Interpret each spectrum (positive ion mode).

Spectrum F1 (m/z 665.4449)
{665.4454, 10000} "precursor", {89.0598, 5337} "C4H9O2+"
{133.0861, 2808} "C6H13O3+", {87.0442, 1318} "C4H7O2+"
{229.0749, 1210}, {81.0703, 1158} "C6H9+"
{81.0338, 954} "C5H5O+", {71.0860, 660} "C5H11+"
{177.1117, 597} "C8H17O4+", {215.0591, 597}
{79.0543, 570} "C6H7+", {83.0494, 553} "C5H7O+"
{73.0286, 540} "C3H5O2+", {93.0699, 528} "C7H9+"
Which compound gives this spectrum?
C32H66NaO12+; most likely C32H66O12 as [M+Na]+. No structure assigned. Another ion of the same compound would help confirm this. Confidence 0.90. tR 364 s.

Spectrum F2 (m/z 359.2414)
{125.0963, 10000} "C8H13O+", {97.1012, 9482} "C7H13+"
{55.0548, 6528} "C4H7+", {79.0544, 4094} "C6H7+"
{83.0857, 3865} "C6H11+", {107.0856, 3389} "C8H11+"
{81.0701, 2754} "C6H9+", {137.0601, 2717} "C8H9O2+"
{359.2455, 2615} "precursor", {143.1070, 1912} "C8H15O2+"
{67.0546, 1790} "C5H7+", {69.0701, 1252} "C5H9+"
{83.0492, 1138} "C5H7O+", {199.1332, 1092} "C11H19O3+ loss of C8H16O3"
Best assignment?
Formula C19H34O6 ([M+H]+), rings plus double bonds: 3. No structure assigned. tR 249 s.

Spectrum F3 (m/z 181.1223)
{181.1224, 10000} "precursor", {135.1170, 3000} "C10H15+ loss of CH2O2"
{163.1118, 2211} "C11H15O+ loss of H2O", {121.1014, 2195} "C9H13+ loss of C2H4O2"
{107.0856, 1594} "C8H11+ loss of C3H6O2", {93.0700, 1224} "C7H9+ loss of C4H8O2"
{121.0648, 919} "C8H9O+ loss of C3H8O", {95.0856, 901} "C7H11+ loss of C4H6O2"
{95.0492, 823}, {135.0807, 746}
{145.1013, 649} "C11H13+ loss of 2 H2O", {139.0753, 638} "C8H11O2+ loss of C3H6"
{81.0700, 591} "C6H9+ loss of C5H8O2", {123.0805, 586} "C8H11O+ loss of C3H6O"
Which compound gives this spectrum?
Formula C11H16O2, ion [M+H]+. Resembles Dihydroactinidiolide (CC1(C)CCCC2(C)OC(=O)C=C12) but not peak for peak; possibly an isomer. tR 266 s.

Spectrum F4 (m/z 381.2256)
{381.2270, 10000} "precursor", {99.0442, 3169} "C5H7O2+"
{95.0858, 2874} "C7H11+", {123.0804, 2732} "C8H11O+"
{119.0857, 2371} "C9H11+", {107.0853, 2346} "C8H11+"
{93.0701, 1521} "C7H9+", {81.0703, 1483} "C6H9+"
{127.1120, 1464} "C8H15O+", {99.0804, 1429} "C6H11O+"
{125.0959, 1318} "C8H13O+", {71.0496, 1285} "C4H7O+"
{193.1231, 1284} "C12H17O2+ loss of C9H16O4", {155.1073, 1273} "C9H15O2+"
Annotation?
Composition C21H33O6+; not identified further. Confidence 0.92. tR 268 s.

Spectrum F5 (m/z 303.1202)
{303.1204, 10000} "precursor", {151.0388, 2242} "C8H7O3+ loss of C7H13NaO2"
{261.1094, 1771} "C13H18NaO4+ loss of C2H2O", {137.0595, 1078} "C8H9O2+ loss of C7H11NaO3"
{245.0792, 1001} "C12H14NaO4+ loss of C3H6O", {109.0652, 945} "C7H9O+ loss of C8H11NaO4"
{285.1851, 880}, {95.0856, 825} "C7H11+"
{95.0493, 818} "C6H7O+", {99.0439, 810} "C5H7O2+"
{125.0965, 805} "C8H13O+ loss of C7H7NaO4", {105.0336, 527} "C7H5O+ loss of C8H15NaO4"
{107.0856, 525} "C8H11+ loss of C7H9NaO5", {161.0964, 504} "C11H13O+ loss of C4H7NaO4"
What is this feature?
C15H20NaO5+; most likely C15H20O5 as [M+Na]+. No structure assigned. Confidence 1.00. tR 247 s.
Candidates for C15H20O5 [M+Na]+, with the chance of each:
  Phaseic acid, CC(C=CC1(O)C2(C)COC1(C)CC(=O)C2)=CC(=O)O (0.26)
  Artemisitene, C=C1C(=O)OC2OC3(C)CCC4C(C)CCC1C24OO3 (0.04)
  CC12CCC(C(=CC(CC(=O)O)C(=O)O)C1=O)C2(C)C (0.04)
  none of these (0.66)

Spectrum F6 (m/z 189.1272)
{189.1275, 10000} "precursor", {147.0805, 2179} "C10H11O+ loss of C3H6"
{133.0648, 1699} "C9H9O+ loss of C4H8", {121.0648, 1146} "C8H9O+ loss of C5H8"
{107.0491, 235}, {171.1169, 233} "C13H15+ loss of H2O"
{119.0856, 134} "C9H11+ loss of C4H6O", {105.0701, 130} "C8H9+ loss of C5H8O"
{81.0700, 114} "C6H9+ loss of C7H8O", {148.0837, 103}
{161.1321, 100} "C12H17+ loss of CO"
Identity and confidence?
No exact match. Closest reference: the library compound, Cc1ccc2c(c1)C1(C(C)C)CCC2(C)OO1 ([M+H-H2O]+ 215.1430), shifted by -26.0157 (-C2H2). That gives C13H17O+. The formula is firmer than the structure. tR 277 s.

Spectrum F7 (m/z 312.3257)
{312.3262, 10000} "precursor", {102.0915, 1372} "C5H12NO+"
{88.0758, 687} "C4H10NO+", {57.0704, 684} "C4H9+"
{159.9694, 580}, {74.0603, 406} "C3H8NO+"
{83.1046, 393}, {280.2129, 383}
{145.8705, 370}, {81.0700, 367} "C6H9+"
{95.0864, 362} "C7H11+", {98.0106, 350}
{56.0239, 316}
What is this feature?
C20H42NO+; most likely C20H41NO as [M+H]+. No structure assigned. Likely class: Fatty Acyls. Confidence 0.99. tR 541 s.
Candidates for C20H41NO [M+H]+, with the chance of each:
  Icosanamide, CCCCCCCCCCCCCCCCCCCC(N)=O (0.46)
  4-hexadecylmorpholine, CCCCCCCCCCCCCCCCN1CCOCC1 (0.05)
  none of these (0.49)

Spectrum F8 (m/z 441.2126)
{117.0700, 10000} "C9H9+", {143.0856, 8325} "C11H11+"
{95.0492, 5581} "C6H7O+", {201.1273, 5127} "C14H17O+"
{131.0857, 2563} "C10H11+", {183.1170, 2554} "C14H15+"
{159.1171, 2362} "C12H15+", {121.0649, 1943} "C8H9O+"
{155.0857, 1909} "C12H11+", {81.0700, 1829} "C6H9+"
{91.0543, 1545} "C7H7+", {157.1016, 1495} "C12H13+"
{129.0700, 1394} "C10H9+", {105.0700, 1375} "C8H9+"
Best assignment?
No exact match. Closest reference: a known compound, C=CC1(C)CC(OC(=O)C(=C)C(O)CO)C(C(=C)C(=O)OC)C(O)C1C(=C)CO ([M+H]+ 411.2013), shifted by +30.0106 (+CH2O). Formula C22H32O9, [M+H]+. Treat the relationship as a lead only. tR 283 s.

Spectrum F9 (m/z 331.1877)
{331.1886, 10000} "precursor", {105.0339, 963} "C7H5O+"
{123.0805, 861} "C8H11O+", {191.1070, 529} "C12H15O2+ loss of C6H13NaO2"
{107.0856, 512} "C8H11+", {95.0858, 456} "C7H11+"
{233.0787, 414} "C11H14NaO4+ loss of C7H14", {105.0703, 397} "C8H9+"
{313.2174, 388}, {71.0858, 362} "C5H11+"
{81.0702, 356} "C6H9+", {121.1014, 265} "C9H13+"
{145.1011, 260} "C11H13+ loss of C7H15NaO4", {159.0784, 258} "C9H12NaO+ loss of C9H16O3"
Best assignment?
C18H28NaO4+; most likely C18H28O4 as [M+Na]+. No structure assigned. Confidence 0.96. tR 334 s.
Candidates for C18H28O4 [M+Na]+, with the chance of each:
  8-hydroxy-14-pentyl-1-oxacyclotetradec-5-yne-2,10-dione, CCCCCC1CCCC(=O)CC(O)CC#CCCC(=O)O1 (0.09)
  CCCCCC(O)C=CC1=C(CCCCC(=O)O)CCC1=O (0.07)
  CCC=CC=CC1(C)OC(CCCCC)C(C(=O)OC)C1=O (0.04)
  none of these (0.80)

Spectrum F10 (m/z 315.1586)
{107.0492, 10000} "C7H7O+", {133.0649, 5898} "C9H9O+ loss of C10H14O3"
{105.0701, 810} "C8H9+", {283.0969, 810}
{315.1595, 805} "precursor", {147.0441, 652}
{148.0478, 645}, {95.0857, 581}
What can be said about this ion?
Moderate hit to Platyphyllonol, C(CC(O)CC(=O)CCc1ccc(O)cc1)c1ccc(O)cc1; C19H22O4 as [M+H]+. The formula is firmer than the structure. tR 234 s.

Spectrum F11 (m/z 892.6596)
{89.0598, 10000} "C4H9O2+", {133.0862, 5229} "C6H13O3+"
{71.0859, 4185} "C5H11+", {57.0704, 2935} "C4H9+"
{87.0442, 2369} "C4H7O2+", {85.1013, 2214} "C6H13+"
{177.1123, 1302} "C8H17O4+", {73.0652, 1169} "C4H9O+"
{117.0911, 465} "C6H13O2+"
Which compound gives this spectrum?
C44H94NO16+; most likely C44H90O16 as [M+NH4]+. No structure assigned. Confidence 0.93. tR 446 s.
Candidates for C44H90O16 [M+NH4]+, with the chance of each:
  CCCCCCCCCCCCCCOCCOCCOCCOCCOCCOCCOCCOCCOCCOCCOCCOCCOCCOCCOCCO (0.30)
  none of these (0.70)

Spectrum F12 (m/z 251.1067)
{251.1066, 10000} "precursor", {107.0492, 3125} "C7H7O+ loss of C10H8O"
{91.0544, 2568} "C7H7+ loss of C10H8O2", {105.0336, 1295} "C7H5O+ loss of C10H10O"
{81.0700, 1017} "C6H9+ loss of C11H6O2", {105.0701, 982} "C8H9+ loss of C9H6O2"
{133.0648, 977} "C9H9O+ loss of C8H6O", {115.0544, 961} "C9H7+ loss of C8H8O2"
{165.1276, 953}, {119.0493, 909} "C8H7O+ loss of C9H8O"
{109.0649, 862} "C7H9O+ loss of C10H6O", {93.0699, 857} "C7H9+ loss of C10H6O2"
{147.1172, 834}, {131.0493, 815} "C9H7O+ loss of C8H8O"
What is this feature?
Composition C17H15O2+; not identified further. Confidence 1.00. tR 257 s.

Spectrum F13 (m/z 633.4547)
{633.4548, 10000} "precursor", {89.0597, 6230} "C4H9O2+"
{133.0860, 2747} "C6H13O3+", {71.0859, 2563} "C5H11+"
{57.0703, 2537} "C4H9+", {121.0650, 914} "C8H9O+"
{177.1128, 831} "C8H17O4+", {85.1012, 766} "C6H13+"
{332.7462, 756}, {333.2776, 745}
{122.9367, 494}
Which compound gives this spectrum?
C32H66NaO10+; most likely C32H66O10 as [M+Na]+. No structure assigned. Another ion of the same compound would help confirm this. Confidence 0.91. tR 468 s.

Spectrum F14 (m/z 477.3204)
{125.0963, 10000} "C8H13O+", {99.0442, 8581} "C5H7O2+"
{85.0649, 8156} "C5H9O+", {121.1012, 7257} "C9H13+"
{95.0857, 7156} "C7H11+", {107.0856, 7095} "C8H11+"
{81.0701, 7073} "C6H9+", {123.0804, 6603} "C8H11O+"
{133.1006, 5277} "C10H13+", {83.0494, 3679} "C5H7O+"
{135.0804, 3584} "C9H11O+", {109.1011, 3494} "C8H13+"
{109.0648, 3455} "C7H9O+", {161.0969, 3168} "C11H13O+"
Identity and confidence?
Composition C28H45O6+; not identified further. Confidence 0.95. tR 297 s.

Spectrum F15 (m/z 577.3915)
{577.3938, 10000} "precursor", {89.0598, 1346} "C4H9O2+"
{133.0862, 938} "C6H13O3+", {73.0287, 452} "C3H5O2+"
{71.0859, 375} "C5H11+", {57.0704, 211} "C4H9+"
{275.1252, 208}, {177.1125, 200} "C8H17O4+"
{87.0443, 183} "C4H7O2+", {123.0419, 165}
{95.0490, 162} "C6H7O+", {163.0741, 151}
{121.0653, 122} "C8H9O+", {221.1396, 113}
Which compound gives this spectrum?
C28H58NaO10+; most likely C28H58O10 as [M+Na]+. No structure assigned. Another ion of the same compound would help confirm this. Confidence 0.92. tR 362 s.

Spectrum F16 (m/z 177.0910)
{133.0648, 10000} "C9H9O+ loss of C2H4O", {107.0491, 2778} "C7H7O+ loss of C4H6O"
{105.0699, 1083} "C8H9+ loss of C3H4O2", {177.0910, 636} "precursor"
{134.0680, 529}
Identity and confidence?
Composition C11H13O2+; not identified further. Confidence 1.00. tR 233 s.

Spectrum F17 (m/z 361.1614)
{361.1634, 10000} "precursor", {125.0962, 1716} "C8H13O+"
{107.0857, 1078} "C8H11+", {149.0600, 1000} "C9H9O2+"
{81.0702, 886} "C6H9+", {93.0698, 848} "C7H9+"
{105.0700, 828} "C8H9+", {145.1017, 815} "C11H13+"
{133.1013, 793} "C10H13+", {105.0335, 776} "C7H5O+"
{95.0857, 759} "C7H11+", {233.0787, 752} "C11H14NaO4+ loss of C7H12O2"
{131.0858, 726} "C10H11+", {119.0856, 713} "C9H11+"
Identity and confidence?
Composition C18H26NaO6+; not identified further. Another ion of the same compound would help confirm this. Confidence 0.94. tR 290 s.

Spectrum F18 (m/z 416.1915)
{149.0600, 10000} "C9H9O2+", {167.0706, 6445} "C9H11O3+"
{89.0600, 4126} "C4H9O2+", {181.0500, 3315} "C9H9O4+"
{105.0338, 2209} "C7H5O+", {311.0570, 1901}
{130.9792, 1469}, {173.0604, 1317} "C11H9O2+"
{191.0708, 1248} "C11H11O3+", {83.0859, 1229} "C6H11+"
{99.0443, 1164} "C5H7O2+", {253.0156, 1097}
{93.0702, 1042} "C7H9+", {125.0963, 966} "C8H13O+"
What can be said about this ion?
Composition C19H30NO9+; not identified further. Another ion of the same compound would help confirm this. Confidence 0.91. tR 253 s.

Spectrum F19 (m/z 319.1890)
{319.1888, 10000} "precursor", {105.0336, 4678} "C7H5O+"
{107.0857, 2236} "C8H11+", {93.0701, 1914} "C7H9+"
{81.0701, 1902} "C6H9+", {301.1805, 1702} "C19H25O3+ loss of H2O"
{109.0653, 1639} "C7H9O+", {163.1123, 1070} "C11H15O+ loss of C8H12O3"
{135.0803, 1000} "C9H11O+ loss of C10H16O3", {133.1010, 952} "C10H13+ loss of C9H14O4"
{121.1012, 945} "C9H13+ loss of C10H14O4", {119.0858, 939} "C9H11+"
{197.0128, 924}, {137.0962, 894} "C9H13O+ loss of C10H14O3"
Annotation?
Level 4: C19H27O4+. tR 254 s.

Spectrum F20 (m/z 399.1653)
{149.0600, 10000} "C9H9O2+", {197.0125, 5181}
{215.0227, 1884}, {89.0599, 1720} "C4H9O2+"
{105.0337, 1548} "C7H5O+", {295.0861, 1175}
{99.0442, 1102} "C5H7O2+", {145.0499, 721} "C6H9O4+"
{179.0020, 667}, {81.0703, 658} "C6H9+"
{125.0965, 607} "C8H13O+", {193.0857, 484} "C11H13O3+"
What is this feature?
C19H27O9+; most likely C19H26O9 as [M+H]+. No structure assigned. Confidence 0.93. tR 253 s.
Candidates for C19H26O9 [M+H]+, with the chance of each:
  O=C(CCC(=O)OCCOCCOC(=O)c1ccccc1)OCCOCCO (in silico) (0.13)
  O=C(O)CCC(=O)OCCOCCOCCOCCOC(=O)c1ccccc1 (in silico) (0.03)
  none of these (0.84)

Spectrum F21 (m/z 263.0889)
{231.0631, 10000} "C11H12NaO4+ loss of CH4O", {263.0896, 8809} "precursor"
{135.0806, 1206} "C9H11O+ loss of C3H5NaO4", {245.1169, 1141}
{245.1534, 1129}, {203.1078, 1099}
{95.0492, 1071} "C6H7O+ loss of C6H9NaO4", {99.0442, 1058} "C5H7O2+ loss of C7H9NaO3"
{93.0700, 1054} "C7H9+ loss of C5H7NaO5", {107.0856, 1046} "C8H11+ loss of C4H5NaO5"
{109.0649, 1010} "C7H9O+ loss of C5H7NaO4", {119.0857, 987} "C9H11+ loss of C3H5NaO5"
{95.0855, 977} "C7H11+ loss of C5H5NaO5", {161.0962, 920} "C11H13O+ loss of CH3NaO4"
Identity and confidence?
C12H16NaO5+; most likely C12H16O5 as [M+Na]+. No structure assigned. Confidence 0.96. tR 215 s.

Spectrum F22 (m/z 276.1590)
{105.0336, 10000} "C7H5O+ loss of C9H17NO2", {154.1227, 1498} "C9H16NO+ loss of C7H6O2"
{276.1593, 1113} "precursor"
Annotation?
C16H22NO3+; most likely C16H21NO3 as [M+H]+. No structure assigned. Confidence 0.78. tR 344 s.

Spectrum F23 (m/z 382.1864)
{212.0919, 10000} "C10H14NO4+ loss of C9H14O3", {126.0553, 4014} "C6H8NO2+"
{382.1877, 2549} "precursor", {87.0442, 2023} "C4H7O2+"
{99.0442, 1685} "C5H7O2+", {95.0856, 1530} "C7H11+"
{125.0962, 1472} "C8H13O+", {93.0699, 1426} "C7H9+"
{109.1015, 1300} "C8H13+", {81.0699, 1237} "C6H9+"
{109.0647, 698} "C7H9O+", {85.0646, 649} "C5H9O+"
{111.0807, 628} "C7H11O+", {107.0856, 570} "C8H11+"
Best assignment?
Formula C19H27NO7 ([M+H]+), rings plus double bonds: 7. No structure assigned. tR 249 s.

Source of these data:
MS platform: Q Exactive
This injection: method: C18 RP-UHPLC Q Exactive positive; run type: blank
Data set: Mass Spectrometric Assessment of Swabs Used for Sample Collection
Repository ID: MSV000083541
